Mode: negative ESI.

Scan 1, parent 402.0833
402.083 100 C19H16NO9- precursor
240.051 62 C10H10NO6-
198.041 41 C8H8NO5-
161.025 32 C9H5O3-
151.040 38 C8H7O3-
141.020 32 C6H5O4-
139.004 23
135.045 54 C8H7O2-
120.997 33
113.025 36 C5H5O3-
111.045 60 C6H7O2-
111.009 64 C5H3O3-
95.014 24 C5H3O2-
61.988 23
Result: Tentative composition C19H16NO9-. CE 27.5.

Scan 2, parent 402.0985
402.098 86 C23H16NO6- precursor
375.107 13
374.104 100 C22H16NO5- (loss of CO)
308.057 21 C17H10NO5- (loss of C6H6O)
280.062 34 C16H10NO4-
270.077 20 C15H12NO4-
270.041 19 C14H8NO5-
268.062 29 C15H10NO4-
242.046 17 C13H8NO4-
240.067 10 C14H10NO3-
175.999 15
136.004 13
93.035 66 C6H5O-
65.999 17 C3NO-
Result: Ion C23H16NO6-, likely [M-H]- of C23H17NO6; structure open. CE 27.5.

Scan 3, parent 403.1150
403.114 100 C19H19N2O8- precursor
371.090 30 C18H15N2O7- (loss of CH4O)
359.124 9
327.099 41 C17H15N2O5- (loss of C2H4O3)
309.089 18 C17H13N2O4- (loss of C2H6O4)
283.109 32 C16H15N2O3-
253.062 14 C14H9N2O3-
239.119 10 C15H15N2O-
190.051 12 C10H8NO3-
176.036 12 C9H6NO3-
135.045 10 C8H7O2-
132.046 10 C8H6NO-
119.050 16 C8H7O-
59.014 11 C2H3O2-
Result: Ion C19H19N2O8-, likely [M-H]- of C19H20N2O8; structure open. CE 27.5.

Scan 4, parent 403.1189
403.119 100 C24H19O6- precursor
371.092 54 C23H15O5- (loss of CH4O)
353.082 29 C23H13O4- (loss of CH6O2)
343.097 16 C22H15O4- (loss of C2H4O2)
330.090 95 C21H14O4-•
329.082 25 C21H13O4- (loss of C3H6O2)
327.103 54 C22H15O3- (loss of C2H4O3)
325.089 24 C22H13O3- (loss of C2H6O3)
299.108 23 C21H15O2-
252.043 18 C15H8O4-•
239.035 77
237.020 34
211.040 27 C13H7O3-
167.050 53 C12H7O-
Result: The ion is C24H19O6-. CE 27.5.

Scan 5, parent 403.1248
343.105 15 C15H19O9- (loss of C2H4O2)
238.036 8
181.051 7 C9H9O4-
167.035 11 C8H7O4-
139.041 79 C7H7O3-
138.033 59 C7H6O3-•
124.017 24 C6H4O3-•
123.009 100
121.030 5 C7H5O2-
95.014 7 C5H3O2-
71.014 7 C3H3O2-
69.069 18
61.988 11
59.014 58 C2H3O2-
Result: The ion is C17H23O11-. CE 27.5.

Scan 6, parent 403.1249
403.125 74 C17H23O11- precursor
167.035 100 C8H7O4-
152.012 9
151.004 7
123.045 32 C7H7O2-
113.025 5 C5H5O3-
108.022 9
107.014 6
101.025 9 C4H5O3-
91.019 7
89.024 5 C3H5O3-
85.030 8 C4H5O2-
71.014 12 C3H3O2-
59.014 20 C2H3O2-
Result: Ion C17H23O11-, likely [M-H]- of C17H24O11; structure open. CE 27.5.
Structure candidates for C17H24O11 [M-H]-, most likely first: COc1cc(C(=O)OCC2OC(OCC(O)CO)C(O)C(O)C2O)ccc1O (in silico), p=0.13; COc1cc(C(=O)OC2C(CO)OC(OCC(O)CO)C(O)C2O)ccc1O (in silico), p=0.04; COc1cc(C(=O)OC2C(O)C(CO)OC(OCC(O)CO)C2O)ccc1O (in silico), p=0.03; something else, p=0.80

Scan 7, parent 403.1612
403.162 5 C18H27O10- precursor
224.101 6
223.098 100 C12H15O4-
179.108 40 C11H15O2-
179.057 7 C6H11O6-
135.118 6 C10H15-
119.035 17 C4H7O4-
113.025 15 C5H5O3-
101.025 17 C4H5O3-
99.045 5 C5H7O2-
89.025 48 C3H5O3-
85.030 5 C4H5O2-
71.014 37 C3H3O2-
59.014 80 C2H3O2-
Result: The ion is C18H27O10-. CE 27.5.

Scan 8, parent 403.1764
403.176 58 C22H27O7- precursor
344.159 13
343.155 100 C20H23O5- (loss of C2H4O2)
328.131 17 C19H20O5-•
325.145 3
315.160 8 C19H23O4- (loss of C3H4O3)
300.134 4
299.129 27 C18H19O4-
284.106 7
283.098 7 C17H15O4-
271.135 5 C17H19O3-
255.139 5 C17H19O2-
255.103 7 C16H15O3-
59.014 29 C2H3O2-
Result: The ion is C22H27O7-. Likely class: Prenol lipids. CE 27.5.

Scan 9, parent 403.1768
403.173 13 C22H27O7- precursor
375.182 16 C21H27O6- (loss of CO)
360.190 13
359.187 100 C21H27O5- (loss of CO2)
317.141 11 C18H21O5- (loss of C4H6O2)
315.197 6 C20H27O3- (loss of C2O4)
303.161 5 C18H23O4-
299.167 12
273.151 5 C17H21O3-
271.171 5 C18H23O2-
257.119 11 C16H17O3-
243.139 9 C16H19O2-
81.035 24 C5H5O-
59.014 68 C2H3O2-
Result: Ion C22H27O7-, likely [M-H]- of C22H28O7; structure open. CE 27.5.
Structure candidates for C22H28O7 [M-H]-, most likely first: Trichorabdal B, C=C1C(=O)C23CC1CC(O)C2C1(CCCC(C)(COC(C)=O)C1C=O)COC3=O, p=0.10; CC(=O)OCC1(C)C(O)CCC2(C)C1CCC13OC1C1=C(C)C(=O)OC14OC4C23 (in silico), p=0.05; CC(=O)OC1CCC2(C)C(CCC34OC3C3=C(CO)C(=O)OC35OC5C24)C1(C)C (in silico), p=0.04; something else, p=0.81

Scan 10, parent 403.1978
127.113 19 C8H15O-
125.061 19 C7H9O2-
123.045 26 C7H7O2-
113.025 80 C5H5O3-
101.024 33 C4H5O3-
99.009 22 C4H3O3-
87.009 58 C3H3O3-
85.030 100 C4H5O2-
83.014 20 C4H3O2-
73.030 33 C3H5O2-
71.014 74 C3H3O2-
59.014 36 C2H3O2-
57.035 14 C3H5O-
55.019 14 C3H3O-
Result: Ion C19H31O9-, likely [M-H]- of C19H32O9; structure open. CE 27.5.

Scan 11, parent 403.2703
330.237 11
329.233 100 C18H33O5- (loss of C3H6O2)
311.223 8 C18H31O4- (loss of C3H8O3)
293.213 3
229.145 24 C12H21O4-
212.138 3
211.134 39 C12H19O3-
193.123 4 C12H17O2-
183.140 6 C11H19O2-
171.103 5 C9H15O3-
99.082 5 C6H11O-
91.040 20 C3H7O3-
89.024 4 C3H5O3-
59.014 9 C2H3O2-
Result: The ion is C21H39O7-. Likely class: Fatty Acyls. CE 27.5.

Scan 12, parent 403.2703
330.237 10
329.234 100 C18H33O5- (loss of C3H6O2)
311.223 9 C18H31O4- (loss of C3H8O3)
293.212 3
229.145 23 C12H21O4-
211.134 39 C12H19O3-
183.139 8 C11H19O2-
171.103 4
127.113 2
99.082 5 C6H11O-
91.040 21 C3H7O3-
89.025 5 C3H5O3-
71.014 2
59.014 8 C2H3O2-
Result: The ion is C21H39O7-. Likely class: Fatty Acyls. CE 27.5.

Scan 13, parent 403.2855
403.286 100 C25H39O4- precursor
385.274 1
317.214 4 C20H29O3- (loss of C5H10O)
304.237 2
303.233 13 C20H31O2-
273.221 3
99.045 17 C5H7O2-
98.038 3
84.022 7
83.050 4 C5H7O-
81.035 33 C5H5O-
71.050 7 C4H7O-
69.035 2 C4H5O-
57.035 1
Result: The ion is C25H39O4-. Likely class: Prenol lipids. CE 27.5.

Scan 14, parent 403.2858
385.276 17 C25H37O3- (loss of H2O)
367.264 8 C25H35O2- (loss of 2 H2O)
303.232 26 C20H31O2-
285.223 53 C20H29O-
273.222 8 C19H29O-
267.212 10 C20H27-
123.082 7 C8H11O-
99.045 60 C5H7O2-
84.022 21
83.050 94 C5H7O-
81.035 100 C5H5O-
71.050 17 C4H7O-
69.035 8 C4H5O-
57.035 19 C3H5O-
Result: The ion is C25H39O4-. CE 27.5.

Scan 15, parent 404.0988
404.099 31 C19H18NO9- precursor
239.039 6
238.036 100 C10H8NO6-
194.046 27 C9H8NO4-
168.067 5 C8H10NO3-
166.051 35 C8H8NO3-
165.056 6 C9H9O3-
126.056 5 C6H8NO2-
125.012 5
124.041 19 C6H6NO2-
108.046 5 C6H6NO-
96.046 5 C5H6NO-
95.014 6 C5H3O2-
59.014 12 C2H3O2-
Result: Tentative composition C19H18NO9-. CE 27.5.

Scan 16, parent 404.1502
306.077 100 C10H16N3O6S- (loss of C6H10O)
288.066 11 C10H14N3O5S-
272.089 39 C10H14N3O6-
254.078 25 C10H12N3O5-
210.088 18 C9H12N3O3-
179.046 15 C8H7N2O3-
160.008 20 C5H6NO3S-
143.046 90 C5H7N2O3-
135.045 12 C8H7O2-
128.036 61 C5H6NO3-
102.056 14 C4H8NO2-
99.057 26 C4H7N2O-
74.025 26 C2H4NO2-
59.014 23 C2H3O2-
Result: Ion C16H26N3O7S-, likely [M-H]- of C16H27N3O7S; structure open. Likely class: Carboxylic acids and derivatives. CE 27.5.
Structure candidates for C16H27N3O7S [M-H]-, most likely first: CCCC(CC=O)SCC(NC(=O)CCC(N)C(=O)O)C(=O)NCC(=O)O, p=0.20; something else, p=0.80

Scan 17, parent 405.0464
363.202 25
345.193 10
315.051 60 C16H11O7- (loss of C2H2O4)
300.029 59 C15H8O7-•
285.041 19 C15H9O6-
201.150 18
135.030 27
121.030 22 C7H5O2-
119.050 10 C8H7O-
88.988 100 C2HO4-
72.993 28 C2HO3-
71.014 10 C3H3O2-
60.993 18 CHO3-
59.014 28 C2H3O2-
Result: Tentative composition C18H13O11-. CE 27.5.

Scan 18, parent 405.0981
272.064 8
271.061 100 C15H11O5-
270.053 35 C15H10O5-•
269.045 29 C15H9O5-
253.052 7 C15H9O4-
243.066 27 C14H11O4-
165.991 26
164.983 10
139.004 7
137.996 9
136.988 10
124.017 6
110.001 37
65.003 12 C4HO-
Result: Tentative composition C23H17O7-. CE 27.5.

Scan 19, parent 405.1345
405.135 100 C24H21O6- precursor
374.111 13
373.108 93 C23H17O5- (loss of CH4O)
355.097 12 C23H15O4- (loss of CH6O2)
345.114 50 C22H17O4- (loss of C2H4O2)
327.103 10 C22H15O3- (loss of C2H6O3)
269.046 17 C15H9O5-
254.059 25 C15H10O4-•
241.051 31 C14H9O4-
239.035 17
226.064 38 C14H10O3-•
225.056 12 C14H9O3-
167.050 20 C12H7O-
78.011 13
Result: The ion is C24H21O6-. CE 27.5.

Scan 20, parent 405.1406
231.050 63 C9H11O7-
225.077 22 C11H13O5-
214.024 77
192.043 57 C10H8O4-•
177.019 100 C9H5O4-
149.024 19 C8H5O3-
131.083 48
119.035 30 C4H7O4-
113.025 21 C5H5O3-
101.025 29 C4H5O3-
89.025 68 C3H5O3-
71.014 51 C3H3O2-
61.988 66
59.014 95 C2H3O2-
Result: The ion is C17H25O11-. CE 27.5.

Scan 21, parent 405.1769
405.177 28 C18H29O10- precursor
226.117 8
225.113 100 C12H17O4-
181.124 27 C11H17O2-
163.114 4 C11H15O-
119.035 6 C4H7O4-
113.025 5 C5H5O3-
101.024 8 C4H5O3-
89.025 15 C3H5O3-
85.029 3 C4H5O2-
73.030 4 C3H5O2-
71.014 15 C3H3O2-
59.014 34 C2H3O2-
Result: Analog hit: 12:4+3O fatty acyl hexoside | O=C(O)CC1CCC(=O)C1CC=CCCOC1OC(CO)C(O)C(O)C1O | [M-H]- | delta +18.0106 | +H2O. Ion formula C18H29O10-. The scaffold is a hypothesis. CE 27.5.

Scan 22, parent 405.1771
405.177 72 C18H29O10- precursor
387.147 6
363.167 7 C16H27O9- (loss of C2H2O)
355.120 5
345.089 6
183.102 5 C10H15O3-
119.050 12 C8H7O-
113.025 7 C5H5O3-
101.025 15 C4H5O3-
89.025 8 C3H5O3-
83.014 4 C4H3O2-
73.030 20 C3H5O2-
71.014 14 C3H3O2-
59.014 100 C2H3O2-
Result: Ion C18H29O10-, likely [M-H]- of C18H30O10; structure open. CE 27.5.

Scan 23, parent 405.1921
405.192 100 C22H29O7- precursor
291.197 74 C18H27O3-
289.145 48 C17H21O4-
273.186 10 C18H25O2-
221.154 15 C14H21O2-
219.139 47 C14H19O2-
203.144 22 C14H19O-
201.129 15 C14H17O-
189.129 17 C13H17O-
87.045 23 C4H7O2-
85.030 33 C4H5O2-
83.050 15 C5H7O-
73.030 15 C3H5O2-
59.014 97 C2H3O2-
Result: Ion C22H29O7-, likely [M-H]- of C22H30O7; structure open. CE 27.5.

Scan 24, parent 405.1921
405.192 100 C22H29O7- precursor
346.173 7
345.171 61 C20H25O5- (loss of C2H4O2)
330.149 2
329.139 2
327.160 5 C20H23O4- (loss of C2H6O3)
320.142 3
301.144 7 C18H21O4-
300.136 2
286.122 2
285.113 1
261.077 3 C14H13O5-
217.050 2
59.014 1
Result: The ion is C22H29O7-. Likely class: Prenol lipids. CE 27.5.

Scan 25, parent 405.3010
351.269 20 C25H35O- (loss of 3 H2O)
339.269 15 C24H35O- (loss of CH6O3)
287.239 10 C20H31O-
269.227 11 C20H29-
257.228 12 C19H29-
201.165 7 C15H21-
133.103 7 C10H13-
119.087 10 C9H11-
99.045 86 C5H7O2-
94.925 8
84.022 25
81.035 100 C5H5O-
71.050 22 C4H7O-
69.035 10 C4H5O-
Result: Ion C25H41O4-, likely [M-H]- of C25H42O4; structure open. Likely class: Prenol lipids. CE 27.5.

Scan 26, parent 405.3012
351.268 14
345.138 9
339.268 16
291.195 9
269.228 10 C20H29-
201.166 9 C15H21-
133.103 12 C10H13-
99.045 88 C5H7O2-
84.022 21
83.050 9 C5H7O-
81.035 100 C5H5O-
71.050 22 C4H7O-
69.035 11 C4H5O-
59.014 13 C2H3O2-
Result: Ion C25H41O4-, likely [M-H]- of C25H42O4; structure open. Likely class: Prenol lipids. CE 27.5.

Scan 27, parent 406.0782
184.025 17 C7H6NO5-
182.046 50 C8H8NO4-
161.025 51 C9H5O3-
114.020 14 C4H4NO3-
113.025 13 C5H5O3-
112.041 48 C5H6NO2-
110.025 26 C5H4NO2-
96.046 12 C5H6NO-
96.009 100 C4H2NO2-
85.030 25 C4H5O2-
72.993 31 C2HO3-
71.014 11 C3H3O2-
61.988 13
59.014 19 C2H3O2-
Result: The ion is best explained as C18H16NO10-. CE 27.5.

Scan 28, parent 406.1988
406.199 78 C20H28N3O6- precursor
377.192 10
376.188 75 C19H26N3O5- (loss of CH2O)
344.198 17 C19H26N3O3- (loss of CH2O3)
319.167 23 C17H23N2O4- (loss of C3H5NO2)
242.119 27 C15H16NO2-
172.077 35 C11H10NO-
171.114 71 C8H15N2O2-
160.077 11 C10H10NO-
129.104 100 C6H13N2O-
116.051 22 C8H6N-
104.036 49 C3H6NO3-
74.025 52 C2H4NO2-
58.030 18 C2H4NO-
Result: Ion C20H28N3O6-, likely [M-H]- of C20H29N3O6; structure open. Likely class: Polypeptides. CE 27.5.

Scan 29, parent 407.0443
407.044 14 C18H15O9S- precursor
328.090 7
327.087 96 C18H15O6- (loss of SO3)
312.064 10
298.044 12
297.040 100 C16H9O6-
269.046 18 C15H9O5-
254.022 5
227.031 2
226.027 21
198.032 4
178.999 4
154.042 7
117.035 7 C8H5O-
Result: Ion C18H15O9S-, likely [M-H]- of C18H16O9S; structure open. Likely class: Flavonoids. CE 27.5.

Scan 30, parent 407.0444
407.044 15 C18H15O9S- precursor
328.091 12
327.087 99 C18H15O6- (loss of SO3)
312.064 14 C17H12O6-•
298.044 10
297.041 100 C16H9O6-
269.046 14 C15H9O5-
254.022 5
226.027 15
198.032 3
178.999 3
154.043 4
117.035 6 C8H5O-
Result: Ion C18H15O9S-, likely [M-H]- of C18H16O9S; structure open. Likely class: Flavonoids. CE 27.5.

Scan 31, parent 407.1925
407.189 2 C18H31O10- precursor
305.161 3
59.014 100 C2H3O2-
Result: The ion is C18H31O10-. CE 27.5.

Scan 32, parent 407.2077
347.187 14 C20H27O5- (loss of C2H4O2)
274.154 5
273.150 74 C17H21O3-
255.139 8 C17H19O2-
229.160 4 C16H21O-
164.079 3
163.077 31 C10H11O2-
125.024 3
119.087 10 C9H11-
108.022 4
97.066 2
69.084 3
69.080 4
59.014 100 C2H3O2-
Result: The ion is C22H31O7-. CE 27.5.

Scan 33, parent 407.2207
407.222 2 C19H36O7P- precursor
325.184 7
171.007 61 C3H8O6P-
154.000 2
152.996 83 C3H6O5P-
96.970 10 H2O4P-
78.959 100 O3P-
Result: Lipid LPA 16:1 (C19H37O7P, [M-H]-); chains and positions are not fixed. CE 27.5.

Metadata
Study organism: Scutellaria barbata
MS platform: Q Exactive
Title: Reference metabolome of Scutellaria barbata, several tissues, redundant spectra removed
